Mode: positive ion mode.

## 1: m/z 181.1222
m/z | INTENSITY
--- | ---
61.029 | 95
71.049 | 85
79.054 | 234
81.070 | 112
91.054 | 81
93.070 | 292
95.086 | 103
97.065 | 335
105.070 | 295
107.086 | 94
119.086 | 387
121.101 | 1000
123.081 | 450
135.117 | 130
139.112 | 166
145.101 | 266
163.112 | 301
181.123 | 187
The ion is C11H17O2+.
Fragment ions: 61.029 = C2H5O2+ | 71.049 = C4H7O+ | 79.054 = C6H7+ | 81.070 = C6H9+ | 91.054 = C7H7+ | 93.070 = C7H9+ | 95.086 = C7H11+ | 97.065 = C6H9O+ | 105.070 = C8H9+ | 107.086 = C8H11+ | 119.086 = C9H11+ | 121.101 = C9H13+ | 123.081 = C8H11O+ | 135.117 = C10H15+ | 139.112 = C9H15O+ | 145.101 = C11H13+ | 163.112 = C11H15O+ | 181.123 = precursor

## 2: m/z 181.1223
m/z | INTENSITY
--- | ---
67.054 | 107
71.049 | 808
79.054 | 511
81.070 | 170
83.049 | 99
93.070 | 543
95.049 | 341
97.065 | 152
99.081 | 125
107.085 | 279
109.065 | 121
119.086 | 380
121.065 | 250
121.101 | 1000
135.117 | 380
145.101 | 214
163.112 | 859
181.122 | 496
The ion is C11H17O2+.
Fragment ions: 67.054 = C5H7+ | 71.049 = C4H7O+ | 79.054 = C6H7+ | 81.070 = C6H9+ | 83.049 = C5H7O+ | 93.070 = C7H9+ | 95.049 = C6H7O+ | 97.065 = C6H9O+ | 99.081 = C6H11O+ | 107.085 = C8H11+ | 109.065 = C7H9O+ | 119.086 = C9H11+ | 121.065 = C8H9O+ | 121.101 = C9H13+ | 135.117 = C10H15+ | 145.101 = C11H13+ | 163.112 = C11H15O+ | 181.122 = precursor

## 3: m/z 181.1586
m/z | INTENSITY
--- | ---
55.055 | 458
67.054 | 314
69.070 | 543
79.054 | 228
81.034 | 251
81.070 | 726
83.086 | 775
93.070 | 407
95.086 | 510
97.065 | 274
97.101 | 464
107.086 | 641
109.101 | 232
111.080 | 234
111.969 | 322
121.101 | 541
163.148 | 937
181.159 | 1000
The ion is C12H21O+.
Fragment ions: 55.055 = C4H7+ | 67.054 = C5H7+ | 69.070 = C5H9+ | 79.054 = C6H7+ | 81.034 = C5H5O+ | 81.070 = C6H9+ | 83.086 = C6H11+ | 93.070 = C7H9+ | 95.086 = C7H11+ | 97.065 = C6H9O+ | 97.101 = C7H13+ | 107.086 = C8H11+ | 109.101 = C8H13+ | 111.080 = C7H11O+ | 121.101 = C9H13+ | 163.148 = C12H19+ | 181.159 = precursor

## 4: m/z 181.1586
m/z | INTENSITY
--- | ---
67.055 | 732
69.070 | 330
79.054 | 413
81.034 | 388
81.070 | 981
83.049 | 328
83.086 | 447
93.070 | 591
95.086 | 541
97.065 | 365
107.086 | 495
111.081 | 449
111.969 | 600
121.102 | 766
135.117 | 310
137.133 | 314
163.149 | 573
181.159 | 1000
The ion is C12H21O+.
Fragment ions: 67.055 = C5H7+ | 69.070 = C5H9+ | 79.054 = C6H7+ | 81.034 = C5H5O+ | 81.070 = C6H9+ | 83.049 = C5H7O+ | 83.086 = C6H11+ | 93.070 = C7H9+ | 95.086 = C7H11+ | 97.065 = C6H9O+ | 107.086 = C8H11+ | 111.081 = C7H11O+ | 121.102 = C9H13+ | 135.117 = C10H15+ | 137.133 = C10H17+ | 163.149 = C12H19+ | 181.159 = precursor

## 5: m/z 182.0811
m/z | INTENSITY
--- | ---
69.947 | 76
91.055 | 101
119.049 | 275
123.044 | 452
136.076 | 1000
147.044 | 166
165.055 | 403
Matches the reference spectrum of Tyrosine. Formula C9H11NO3, ion [M+H]+, structure c1cc(CC(N)C(=O)O)ccc1O. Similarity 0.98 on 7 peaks.
Fragment ions: 91.055 = C7H7+ | 119.049 = C8H7O+ | 123.044 = C7H7O2+ | 136.076 = C8H10NO+ | 147.044 = C9H7O2+ | 165.055 = C9H9O3+

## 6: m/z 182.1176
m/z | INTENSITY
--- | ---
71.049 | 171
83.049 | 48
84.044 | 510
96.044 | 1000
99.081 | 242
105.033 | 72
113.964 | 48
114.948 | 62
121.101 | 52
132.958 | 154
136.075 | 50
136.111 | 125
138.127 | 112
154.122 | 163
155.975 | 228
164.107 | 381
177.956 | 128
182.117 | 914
The ion is C10H16NO2+.
Fragment ions: 71.049 = C4H7O+ | 83.049 = C5H7O+ | 84.044 = C4H6NO+ | 96.044 = C5H6NO+ | 99.081 = C6H11O+ | 105.033 = C7H5O+ | 121.101 = C9H13+ | 136.075 = C8H10NO+ | 136.111 = C9H14N+ | 138.127 = C9H16N+ | 154.122 = C9H16NO+ | 164.107 = C10H14NO+ | 182.117 = precursor

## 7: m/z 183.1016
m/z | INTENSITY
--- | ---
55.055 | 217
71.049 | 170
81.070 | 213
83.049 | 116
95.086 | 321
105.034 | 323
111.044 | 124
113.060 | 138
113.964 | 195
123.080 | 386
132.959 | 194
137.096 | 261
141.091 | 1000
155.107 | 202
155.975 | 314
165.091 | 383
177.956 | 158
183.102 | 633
The ion is C10H15O3+.
Fragment ions: 55.055 = C4H7+ | 71.049 = C4H7O+ | 81.070 = C6H9+ | 83.049 = C5H7O+ | 95.086 = C7H11+ | 105.034 = C7H5O+ | 111.044 = C6H7O2+ | 113.060 = C6H9O2+ | 123.080 = C8H11O+ | 137.096 = C9H13O+ | 141.091 = C8H13O2+ | 155.107 = C9H15O2+ | 165.091 = C10H13O2+ | 183.102 = precursor

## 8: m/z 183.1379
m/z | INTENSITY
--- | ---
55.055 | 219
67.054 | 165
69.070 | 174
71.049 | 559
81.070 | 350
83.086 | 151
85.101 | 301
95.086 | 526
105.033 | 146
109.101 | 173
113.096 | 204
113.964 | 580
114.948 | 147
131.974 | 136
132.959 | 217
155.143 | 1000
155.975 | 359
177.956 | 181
The ion is C11H19O2+.
Fragment ions: 55.055 = C4H7+ | 67.054 = C5H7+ | 69.070 = C5H9+ | 71.049 = C4H7O+ | 81.070 = C6H9+ | 83.086 = C6H11+ | 85.101 = C6H13+ | 95.086 = C7H11+ | 109.101 = C8H13+ | 113.096 = C7H13O+ | 155.143 = C10H19O+

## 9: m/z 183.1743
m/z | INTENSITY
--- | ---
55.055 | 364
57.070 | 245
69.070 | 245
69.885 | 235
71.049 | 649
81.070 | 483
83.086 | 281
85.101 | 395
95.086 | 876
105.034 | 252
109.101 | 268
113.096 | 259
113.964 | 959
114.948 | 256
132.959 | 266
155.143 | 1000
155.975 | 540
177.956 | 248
The ion is C12H23O+.
Fragment ions: 55.055 = C4H7+ | 57.070 = C4H9+ | 69.070 = C5H9+ | 71.049 = C4H7O+ | 81.070 = C6H9+ | 83.086 = C6H11+ | 85.101 = C6H13+ | 95.086 = C7H11+ | 109.101 = C8H13+ | 113.096 = C7H13O+ | 155.143 = C10H19O+

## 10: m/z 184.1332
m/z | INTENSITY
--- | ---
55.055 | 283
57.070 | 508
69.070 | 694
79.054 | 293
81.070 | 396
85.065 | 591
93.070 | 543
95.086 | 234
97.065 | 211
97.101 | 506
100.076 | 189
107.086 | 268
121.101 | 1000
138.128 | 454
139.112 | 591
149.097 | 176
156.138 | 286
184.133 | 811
The ion is C10H18NO2+.
Fragment ions: 55.055 = C4H7+ | 57.070 = C4H9+ | 69.070 = C5H9+ | 79.054 = C6H7+ | 81.070 = C6H9+ | 85.065 = C5H9O+ | 93.070 = C7H9+ | 95.086 = C7H11+ | 97.065 = C6H9O+ | 97.101 = C7H13+ | 100.076 = C5H10NO+ | 107.086 = C8H11+ | 121.101 = C9H13+ | 138.128 = C9H16N+ | 139.112 = C9H15O+ | 149.097 = C10H13O+ | 156.138 = C9H18NO+ | 184.133 = precursor

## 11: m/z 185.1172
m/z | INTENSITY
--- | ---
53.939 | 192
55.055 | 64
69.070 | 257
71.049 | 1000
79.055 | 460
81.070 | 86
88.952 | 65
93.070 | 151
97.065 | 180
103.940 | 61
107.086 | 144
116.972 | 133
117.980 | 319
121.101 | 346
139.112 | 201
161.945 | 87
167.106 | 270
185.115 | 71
The ion is C10H17O3+.
Fragment ions: 55.055 = C4H7+ | 69.070 = C5H9+ | 71.049 = C4H7O+ | 79.055 = C6H7+ | 81.070 = C6H9+ | 93.070 = C7H9+ | 97.065 = C6H9O+ | 107.086 = C8H11+ | 121.101 = C9H13+ | 139.112 = C9H15O+ | 167.106 = C10H15O2+ | 185.115 = precursor

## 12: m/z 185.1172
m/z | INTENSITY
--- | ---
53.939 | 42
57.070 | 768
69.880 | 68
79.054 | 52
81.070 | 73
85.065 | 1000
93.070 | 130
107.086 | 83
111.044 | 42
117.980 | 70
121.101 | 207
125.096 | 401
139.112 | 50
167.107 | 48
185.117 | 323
The ion is C10H17O3+.
Fragment ions: 57.070 = C4H9+ | 79.054 = C6H7+ | 81.070 = C6H9+ | 85.065 = C5H9O+ | 93.070 = C7H9+ | 107.086 = C8H11+ | 111.044 = C6H7O2+ | 121.101 = C9H13+ | 125.096 = C8H13O+ | 139.112 = C9H15O+ | 167.107 = C10H15O2+ | 185.117 = precursor

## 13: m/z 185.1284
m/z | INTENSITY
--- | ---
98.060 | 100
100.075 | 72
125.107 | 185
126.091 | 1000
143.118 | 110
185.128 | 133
The ion is C9H17N2O2+. Class: Pyrrolidines.
Fragment ions: 98.060 = C5H8NO+ | 100.075 = C5H10NO+ | 125.107 = C7H13N2+ | 126.091 = C7H12NO+ | 143.118 = C7H15N2O+ | 185.128 = precursor

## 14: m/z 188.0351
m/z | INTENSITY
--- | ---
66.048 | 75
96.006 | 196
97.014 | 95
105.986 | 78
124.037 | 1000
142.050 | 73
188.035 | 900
[M+Na]+ of C5H11NO3S: Methionine sulfoxide, C[S+]([O-])CCC(N)C(=O)O.
Fragment ions: 96.006 = C2H3NNaO2+ | 124.037 = C4H7NNaO2+ | 188.035 = precursor
Ranked candidates for C5H11NO3S [M+Na]+: 0.91 Methionine sulfoxide, C[S+]([O-])CCC(N)C(=O)O | 0.09 none of these

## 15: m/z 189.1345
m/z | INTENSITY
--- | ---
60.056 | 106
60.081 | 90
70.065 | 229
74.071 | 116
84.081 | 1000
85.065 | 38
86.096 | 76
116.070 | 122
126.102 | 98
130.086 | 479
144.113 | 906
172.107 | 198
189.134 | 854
Neutral formula C7H16N4O2 ([M+H]+); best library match Homoarginine, SMILES N=C(N)NCCCCC(N)C(=O)O. Regioisomers cannot be ruled out by MS2. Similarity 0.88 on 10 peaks.
Fragment ions: 84.081 = C5H10N+ | 85.065 = C5H9O+ | 86.096 = C5H12N+ | 126.102 = C6H12N3+ | 130.086 = C6H12NO2+ (piece *CCCCC(N)C(=O)O) | 144.113 = C6H14N3O+ | 172.107 = C7H14N3O2+ | 189.134 = precursor

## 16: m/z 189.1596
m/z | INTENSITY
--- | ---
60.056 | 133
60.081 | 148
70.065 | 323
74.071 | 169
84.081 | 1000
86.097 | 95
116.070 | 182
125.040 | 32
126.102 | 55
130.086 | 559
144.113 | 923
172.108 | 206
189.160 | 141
The ion is C9H21N2O2+.
Fragment ions: 60.081 = C3H10N+ | 70.065 = C4H8N+ | 84.081 = C5H10N+ | 86.097 = C5H12N+ | 116.070 = C5H10NO2+ | 130.086 = C6H12NO2+ | 189.160 = precursor

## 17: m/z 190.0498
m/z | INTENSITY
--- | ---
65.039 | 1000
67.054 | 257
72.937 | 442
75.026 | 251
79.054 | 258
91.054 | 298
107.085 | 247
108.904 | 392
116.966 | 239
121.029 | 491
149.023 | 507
The ion is C10H8NO3+.
Fragment ions: 65.039 = C5H5+ | 91.054 = C7H7+ | 121.029 = C7H5O2+ | 149.023 = C8H5O3+

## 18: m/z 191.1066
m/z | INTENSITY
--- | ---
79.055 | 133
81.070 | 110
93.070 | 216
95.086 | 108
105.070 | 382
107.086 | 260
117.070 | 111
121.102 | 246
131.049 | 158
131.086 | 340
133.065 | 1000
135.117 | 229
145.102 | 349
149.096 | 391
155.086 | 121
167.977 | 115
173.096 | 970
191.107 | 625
The ion is C12H15O2+.
Fragment ions: 79.055 = C6H7+ | 81.070 = C6H9+ | 93.070 = C7H9+ | 95.086 = C7H11+ | 105.070 = C8H9+ | 107.086 = C8H11+ | 117.070 = C9H9+ | 121.102 = C9H13+ | 131.049 = C9H7O+ | 131.086 = C10H11+ | 133.065 = C9H9O+ | 135.117 = C10H15+ | 145.102 = C11H13+ | 149.096 = C10H13O+ | 155.086 = C12H11+ | 173.096 = C12H13O+ | 191.107 = precursor

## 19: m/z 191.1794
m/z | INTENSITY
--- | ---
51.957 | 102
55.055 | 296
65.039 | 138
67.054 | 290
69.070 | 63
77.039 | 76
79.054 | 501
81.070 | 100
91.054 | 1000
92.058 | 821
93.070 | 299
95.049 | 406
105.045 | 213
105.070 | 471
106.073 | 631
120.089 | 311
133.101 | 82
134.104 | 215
The ion is C14H23+.
Fragment ions: 55.055 = C4H7+ | 65.039 = C5H5+ | 67.054 = C5H7+ | 69.070 = C5H9+ | 77.039 = C6H5+ | 79.054 = C6H7+ | 81.070 = C6H9+ | 91.054 = C7H7+ | 93.070 = C7H9+ | 105.070 = C8H9+ | 133.101 = C10H13+

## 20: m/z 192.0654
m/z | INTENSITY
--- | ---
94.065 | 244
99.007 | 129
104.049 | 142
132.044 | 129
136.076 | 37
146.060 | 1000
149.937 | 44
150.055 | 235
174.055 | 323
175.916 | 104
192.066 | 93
Ion C10H10NO3+, likely [M+H]+ of C10H9NO3; structure open.
Fragment ions: 94.065 = C6H8N+ | 99.007 = C4H3O3+ | 104.049 = C7H6N+ | 132.044 = C8H6NO+ | 146.060 = C9H8NO+ | 150.055 = C8H8NO2+ | 174.055 = C10H8NO2+ | 192.066 = precursor
